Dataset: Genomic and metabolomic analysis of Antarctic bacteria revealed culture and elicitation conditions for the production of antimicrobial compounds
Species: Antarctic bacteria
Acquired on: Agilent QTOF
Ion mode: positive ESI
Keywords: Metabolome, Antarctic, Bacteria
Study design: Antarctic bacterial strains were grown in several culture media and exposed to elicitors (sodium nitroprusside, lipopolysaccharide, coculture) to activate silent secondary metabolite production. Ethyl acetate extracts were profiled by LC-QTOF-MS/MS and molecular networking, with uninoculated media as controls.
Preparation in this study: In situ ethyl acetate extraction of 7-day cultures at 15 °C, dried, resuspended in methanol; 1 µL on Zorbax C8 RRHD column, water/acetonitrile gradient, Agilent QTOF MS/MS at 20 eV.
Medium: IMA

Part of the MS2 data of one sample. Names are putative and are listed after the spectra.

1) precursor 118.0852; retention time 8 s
51.010,5 51.939,16 55.931,33 58.066,100 [C3H8N+ (loss of C2H4O2)] 59.064,8 63.021,18
2) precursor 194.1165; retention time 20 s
51.020,29 51.938,22 53.037,39 [C4H5+ (loss of C7H11NO2)] 56.962,2 64.024,4 77.037,100 [C6H5+ (loss of C5H11NO2)] 79.938,17 89.040,20 [C7H5+ (loss of C4H11NO2)] 102.925,31 116.048,20 [C8H6N+ (loss of C3H10O2)] 128.062,16
3) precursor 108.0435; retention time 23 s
50.015,78 51.009,14 51.021,57 52.017,46 [C3H2N+ (loss of C3H4O)] 53.038,53 [C4H5+ (loss of C2HNO)] 53.998,100 [C2NO+ (loss of C4H6)] 54.034,9 [C3H4N+ (loss of C3H2O)] 54.999,8 62.015,3 64.016,7 67.041,6 68.016,31 75.020,19 76.012,23 80.047,20
4) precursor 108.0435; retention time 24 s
50.015,100 51.021,35 [C4H3+ (loss of C2H3NO)] 52.018,52 [C3H2N+ (loss of C3H4O)] 53.039,18 [C4H5+ (loss of C2HNO)] 53.914,7 53.997,59 [C2NO+ (loss of C4H6)] 55.934,40 62.015,29 63.010,34 63.022,32 [C5H3+ (loss of CH3NO)] 67.035,2 73.006,32 75.002,6 75.903,4 80.046,46 80.053,43
5) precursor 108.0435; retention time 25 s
50.014,76 51.022,83 [C4H3+ (loss of C2H3NO)] 51.993,45 52.016,18 53.001,27 [C3HO+ (loss of C3H5N)] 53.037,26 [C4H5+ (loss of C2HNO)] 53.996,100 [C2NO+ (loss of C4H6)] 54.040,24 55.934,73 66.012,14 67.042,29 77.019,13 80.048,25 [C5H6N+ (loss of CO)] 81.051,5
6) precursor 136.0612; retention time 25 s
51.009,3 51.022,4 53.014,16 [C2HN2+ (loss of C3H5N3)] 55.027,5 55.934,60 56.933,5 65.012,100 [C3HN2+ (loss of C2H5N3)] 67.041,19 72.935,10
7) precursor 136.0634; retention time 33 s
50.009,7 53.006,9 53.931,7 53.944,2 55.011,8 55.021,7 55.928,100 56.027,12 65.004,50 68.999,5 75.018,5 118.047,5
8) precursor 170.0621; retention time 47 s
51.022,60 [C4H3+ (loss of C4H9NOS)] 53.037,15 [C4H5+ (loss of C4H7NOS)] 54.032,36 55.934,16 56.941,12 57.985,48 58.995,9 [C2H3S+ (loss of C6H9NO)] 63.022,26 [C5H3+ (loss of C3H9NOS)] 65.038,34 [C5H5+ (loss of C3H7NOS)] 70.995,100 [C3H3S+ (loss of C5H9NO)] 72.935,12 72.989,20 77.038,52 [C6H5+ (loss of C2H7NOS)] 79.035,35 89.035,17 97.012,20 127.057,15 [C7H11S+ (loss of HNCO)]
9) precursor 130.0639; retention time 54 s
50.014,31 51.022,100 [C4H3+ (loss of C5H5N)] 51.940,2 53.027,3 55.933,2 62.013,10 62.928,4 63.024,13 [C5H3+ (loss of C4H5N)] 74.015,9 75.020,8 77.034,3
10) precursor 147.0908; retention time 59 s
50.013,9 51.022,100 [C4H3+ (loss of C5H8N2)] 52.028,8 53.037,12 [C4H5+ (loss of C5H6N2)] 63.021,8 65.039,4 [C5H5+ (loss of C4H6N2)] 66.043,5 67.038,2 74.014,5 75.023,3 77.037,70 [C6H5+ (loss of C3H6N2)] 78.036,13 80.049,1 88.016,4 89.037,13 [C7H5+ (loss of C2H6N2)] 90.032,2 91.050,13 95.057,9 104.050,6 [C7H6N+ (loss of C2H5N)] 116.051,5 118.048,3 131.060,2
11) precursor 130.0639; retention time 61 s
50.014,56 51.022,100 [C4H3+ (loss of C5H5N)] 52.027,11 55.931,5 60.984,2 62.015,15 63.022,22 [C5H3+ (loss of C4H5N)] 74.014,17 77.037,9 [C6H5+ phenyl] 80.049,5
12) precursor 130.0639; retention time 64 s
50.015,29 51.022,100 [C4H3+ (loss of C5H5N)] 52.026,14 54.039,2 55.933,5 59.931,6 61.006,3 62.014,8 66.034,1 74.015,19 75.020,5 77.037,7 [C6H5+ phenyl] 89.038,3
13) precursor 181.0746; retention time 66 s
50.016,19 51.023,100 [C4H3+ (loss of C8H6N2)] 52.016,6 63.022,10 [C5H3+ (loss of C7H6N2)] 66.044,7 74.015,28 75.022,56 77.038,73 [C6H5+ (loss of C6H4N2)] 78.044,10 79.004,10 81.054,8 86.011,7 87.025,8 89.039,12 [C7H5+ (loss of C5H4N2)] 99.023,11 101.037,26 [C8H5+ (loss of C4H4N2)] 113.040,5 125.038,14 126.043,29 127.047,9 128.018,4 151.051,6
14) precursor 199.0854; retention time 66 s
50.016,14 51.021,50 [C4H3+ (loss of C8H8N2O)] 63.019,11 64.028,19 75.021,32 77.038,100 [C6H5+ (loss of C6H6N2O)] 78.043,15 89.038,11 [C7H5+ (loss of C5H6N2O)] 90.046,12 100.032,8 101.038,23 [C8H5+ (loss of C4H6N2O)] 113.036,8 115.051,9 125.037,7 126.042,20 127.035,10 127.050,36 129.058,8 140.054,13 152.047,25 153.046,10 154.066,17 [C11H8N+ (loss of CH3NO)]
15) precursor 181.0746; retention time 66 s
51.022,100 [C4H3+ (loss of C8H6N2)] 52.032,13 58.940,7 62.014,7 63.024,30 [C5H3+ (loss of C7H6N2)] 70.946,8 74.014,43 75.022,54 76.020,27 77.037,55 [C6H5+ (loss of C6H4N2)] 87.020,26 88.032,11 89.034,10 99.021,42 100.033,8 101.038,13 [C8H5+ (loss of C4H4N2)] 102.031,23 102.043,21 114.038,6 125.034,13 126.043,18 153.053,11
16) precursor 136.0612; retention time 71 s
53.014,44 [C2HN2+ (loss of C3H5N3)] 55.029,14 [C2H3N2+ (loss of C3H3N3)] 55.933,21 64.025,12 65.013,100 [C3HN2+ (loss of C2H5N3)] 77.013,20 [C4HN2+ (loss of CH5N3)] 89.042,13 92.045,8
17) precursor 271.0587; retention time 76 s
53.003,7 [C3HO+] 55.015,5 58.067,6 65.038,100 [C5H5+] 68.996,6 [C3HO2+] 69.032,6 [C4H5O+] 77.037,39 [C6H5+ (loss of C9H6O5)] 81.031,14 89.040,7 [C7H5+ (loss of C8H6O5)] 90.045,8 91.015,9 91.052,63 [C7H7+ (loss of C8H4O5)] 103.054,17 [C8H7+ (loss of C7H4O5)] 115.054,33 [C9H7+ (loss of C6H4O5)] 117.058,5 127.048,22 128.049,13 139.056,6 150.041,6 168.058,10 201.050,4 242.088,6
18) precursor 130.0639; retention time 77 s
50.014,23 51.023,100 [C4H3+ (loss of C5H5N)] 52.024,6 61.005,4 61.926,7 62.014,4 63.021,12 64.027,3 65.038,1 74.013,20 75.023,9 77.036,13 78.042,6
19) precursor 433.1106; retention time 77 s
53.035,18 59.048,14 [C3H7O+] 61.028,18 [C2H5O2+] 68.997,16 [C3HO2+] 69.032,31 [C4H5O+] 78.040,13 91.053,100 [C7H7+] 107.047,12 [C7H7O+] 115.055,14 [C9H7+] 118.039,13 119.051,17 128.050,14 145.029,13 [C9H5O2+] 149.019,17 153.017,95 [C7H5O4+] 169.066,14 170.067,13 197.052,14 213.054,18 [C13H9O3+] 215.065,15 216.081,15 243.062,13 [C14H11O4+ (loss of C7H10O6)]
20) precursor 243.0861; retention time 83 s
51.021,42 [C4H3+ (loss of C8H8N4O2)] 52.017,5 [C3H2N+ (loss of C9H9N3O2)] 57.932,6 59.048,6 63.021,7 [C5H3+ (loss of C7H8N4O2)] 65.038,7 [C5H5+ (loss of C7H6N4O2)] 75.022,12 77.037,100 [C6H5+ (loss of C6H6N4O2)] 78.041,5 89.037,26 [C7H5+ (loss of C5H6N4O2)] 90.032,5 [C6H4N+ (loss of C6H7N3O2)] 91.054,17 [C7H7+ (loss of C5H4N4O2)] 101.041,5 102.033,8 [C7H4N+ (loss of C5H7N3O2)] 102.046,10 103.040,9 103.054,16 [C8H7+ (loss of C4H4N4O2)] 116.048,12 [C8H6N+ (loss of C4H5N3O2)] 117.055,6 128.048,14 [C9H6N+ (loss of C3H5N3O2)] 129.041,7 156.056,6 [C9H6N3+ (loss of C3H5NO2)]
21) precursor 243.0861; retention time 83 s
51.022,48 [C4H3+ (loss of C8H8N4O2)] 63.020,14 64.021,4 65.038,12 [C5H5+ (loss of C7H6N4O2)] 75.022,13 77.038,100 [C6H5+ (loss of C6H6N4O2)] 78.046,8 85.906,7 89.039,21 [C7H5+ (loss of C5H6N4O2)] 90.028,7 91.054,14 [C7H7+ (loss of C5H4N4O2)] 103.055,18 [C8H7+ (loss of C4H4N4O2)] 104.050,13 [C7H6N+ (loss of C5H5N3O2)] 113.035,9 115.033,7 115.051,10 116.049,9 [C8H6N+ (loss of C4H5N3O2)] 116.061,5 117.056,6 128.053,7 129.038,6 158.089,10
22) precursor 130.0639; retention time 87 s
50.014,23 51.022,100 [C4H3+ (loss of C5H5N)] 52.024,5 62.012,1 62.926,4 63.022,13 [C5H3+ (loss of C4H5N)] 65.026,3 74.015,13 75.022,11 87.910,1
23) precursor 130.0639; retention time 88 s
50.014,39 51.022,100 [C4H3+ (loss of C5H5N)] 52.025,14 61.006,3 62.013,6 63.022,7 [C5H3+ (loss of C4H5N)] 64.024,5 74.016,7 77.040,4 87.025,2 102.032,3
24) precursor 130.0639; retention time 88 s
50.015,28 51.022,100 [C4H3+ (loss of C5H5N)] 62.017,3 63.020,12 74.016,8 75.022,3 77.037,4 [C6H5+ phenyl]
25) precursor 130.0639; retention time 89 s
50.014,38 51.022,100 [C4H3+ (loss of C5H5N)] 52.027,7 56.050,7 62.016,6 63.022,14 [C5H3+ (loss of C4H5N)] 74.012,5 77.037,3 [C6H5+ phenyl] 85.008,4

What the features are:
1 (118.0852): Ion formula C5H12NO2+; adduct and structure open. Class: Carboxylic acids and derivatives.
2 (194.1165): C11H16NO2+; most likely C11H15NO2 as [M+H]+. No structure assigned.
3 (108.0435): C6H6NO+; most likely C6H5NO as [M+H]+. No structure assigned.
Chance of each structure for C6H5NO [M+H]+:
5-methylidenepyridin-2-one, C=C1C=CC(=O)N=C1, p=0.06
3-methylidenepyridin-2-one, C=C1C=CC=NC1=O, p=0.05
other, p=0.89
4 (108.0435): Ion formula C6H6NO+; adduct and structure open.
5 (108.0435): Ion formula C6H6NO+; adduct and structure open.
6 (136.0612): Ion formula C5H6N5+; adduct and structure open.
7 (136.0634): Not annotated.
8 (170.0621): Ion formula C8H12NOS+; adduct and structure open.
9 (130.0639): [M+H]+ of Quinoline (C9H7N); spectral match. c1ccc2ncccc2c1. Belongs to Organoheterocyclic compounds > Quinolines and derivatives.
10 (147.0908): Ion formula C9H11N2+; adduct and structure open.
11 (130.0639): Neutral formula C9H7N ([M+H]+); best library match Quinoline, SMILES c1ccc2ncccc2c1.
12 (130.0639): Quinoline, C9H7N, [M+H]+, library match (level 2). SMILES c1ccc2ncccc2c1. (Organoheterocyclic compounds > Quinolines and derivatives)
13 (181.0746): Ion formula C12H9N2+; adduct and structure open. May be an in-source fragment.
14 (199.0854): Ion formula C12H11N2O+; adduct and structure open. This ion alone may not settle the call.
15 (181.0746): Ion formula C12H9N2+; adduct and structure open. May be an in-source fragment.
16 (136.0612): Ion formula C5H6N5+; adduct and structure open.
17 (271.0587): Ion formula C15H11O5+; adduct and structure open.
18 (130.0639): Level 2: Quinoline | C9H7N | [M+H]+ | c1ccc2ncccc2c1
19 (433.1106): Ion formula C21H21O10+; adduct and structure open.
20 (243.0861): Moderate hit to lumichrome, c1c(C)c(C)cc2nc3c(O)nc(O)nc3nc12; C12H10N4O2 as [M+H]+. The formula is firmer than the structure.
21 (243.0861): [M+H]+ of C12H10N4O2. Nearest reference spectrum lumichrome, Cc1cc2nc3nc(O)nc(O)c3nc2cc1C; the fit is partial, so an isomer is as likely. (Organoheterocyclic compounds / Pteridines and derivatives)
22 (130.0639): Level 3: C9H7N | [M+H]+ | Quinoline or isomer | c1ccc2ncccc2c1. Class: Organoheterocyclic compounds > Quinolines and derivatives.
23 (130.0639): Level 2: Quinoline | C9H7N | [M+H]+ | c1ccc2ncccc2c1 No standard was run, so an isomer is possible. Class: Quinolines and derivatives.
24 (130.0639): Level 2: Quinoline | C9H7N | [M+H]+ | c1ccc2ncccc2c1
25 (130.0639): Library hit: Quinoline; C9H7N; [M+H]+; c1ccc2ncccc2c1.
